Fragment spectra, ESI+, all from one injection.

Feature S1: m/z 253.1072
79.0545 15 C6H7+
85.0286 11 C4H5O2+
99.0443 8 C5H7O2+
105.0700 13 C8H9+
107.0493 30 C7H7O+
107.0856 9 C8H11+
109.0650 13 C7H9O+
109.1012 8 C8H13+
119.0858 15 C9H11+
133.0650 19 C9H9O+
133.1015 9
135.0442 81 C8H7O2+
135.0805 8 C9H11O+
137.0599 39 C8H9O2+
139.0756 16 C8H11O2+
147.0806 32 C10H11O+
149.0963 8 C10H13O+
151.0756 31 C9H11O2+
161.0599 42 C10H9O2+
161.0963 11 C11H13O+
163.0392 76 C9H7O3+
165.0911 12 C10H13O2+
167.0705 85 C9H11O3+
175.0756 57 C11H11O2+
175.1113 9 C12H15O+
179.0705 100 C10H11O3+
189.0912 11 C12H13O2+
193.0860 68 C11H13O3+
195.0654 77 C10H11O4+
203.0704 62 C12H11O3+
207.1015 26 C12H15O3+
211.0967 30 C11H15O4+
221.0807 75 C12H13O4+
235.0957 22
235.1320 17
253.1073 35 C13H17O5+ precursor
Identity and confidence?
Composition C13H17O5+; not identified further. Confidence 1.00. RT 300 s.

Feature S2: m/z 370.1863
157.1014 15 C12H13+
173.0961 15 C12H13O+
187.1119 14 C13H15O+
201.0911 16 C13H13O2+
203.1069 16 C13H15O2+
215.1071 19
217.1225 14 C14H17O2+
229.0871 16
229.1225 26 C15H17O2+
243.1018 16 C15H15O3+
243.1383 26 C16H19O2+
247.0966 17
247.1333 14 C15H19O3+
257.1174 21 C16H17O3+
261.1126 22 C15H17O4+
261.1486 14 C16H21O3+
271.1330 30 C17H19O3+
275.0919 20 C15H15O5+
275.1277 24 C16H19O4+
289.1076 29 C16H17O5+
289.1437 55 C17H21O4+
293.1022 14 C15H17O6+
293.1389 14 C16H21O5+
299.1280 20 C18H19O4+
303.0868 15
303.1231 15 C17H19O5+
307.1177 30 C16H19O6+
307.1543 31 C17H23O5+
317.1019 16
317.1386 54 C18H21O5+
321.0973 14
321.1346 18 C17H21O6+
335.1122 56
335.1495 100 C18H23O6+
353.1229 44
353.1605 64 C18H25O7+
Which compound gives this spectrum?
C18H28NO7+; most likely C18H24O7 as [M+NH4]+. No structure assigned. Confidence 1.00. RT 301 s.

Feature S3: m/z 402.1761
173.0962 19 C12H13O+
189.0911 21 C12H13O2+
201.0912 26 C13H13O2+
203.1068 22 C13H15O2+
215.1072 27 C14H15O2+
219.1020 25 C13H15O3+
229.0865 26
233.1173 26 C14H17O3+
243.1021 30 C15H15O3+
247.0968 33
247.1334 19 C15H19O3+
261.1125 45 C15H17O4+
265.1075 20 C14H17O5+
271.0969 22 C16H15O4+
275.0920 29 C15H15O5+
275.1281 33 C16H19O4+
279.1231 27 C15H19O5+
289.1075 54 C16H17O5+
293.1022 23 C15H17O6+
293.1385 23 C16H21O5+
303.1232 34 C17H19O5+
303.1593 22
307.1178 56 C16H19O6+
317.1024 27 C17H17O6+
321.1335 62 C17H21O6+
321.1702 22
325.1286 33 C16H21O7+
331.1546 23
335.1127 50 C17H19O7+
339.1443 54 C17H23O7+
349.1283 64 C18H21O7+
349.1654 40
353.1233 43 C17H21O8+
367.1389 100 C18H23O8+
367.1767 37
385.1479 34
What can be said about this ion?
C18H28NO9+; most likely C18H24O9 as [M+NH4]+. No structure assigned. Confidence 0.99. RT 304 s.

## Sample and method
Source given for the study: Ocean Environmental Samples
Instrument: Q Exactive
Method: Q Exactive
Setting: ocean, CCE P2107 cruise
Dataset: 220420 CCEP2107JA EnvMetabOrbi
Tags: Ocean
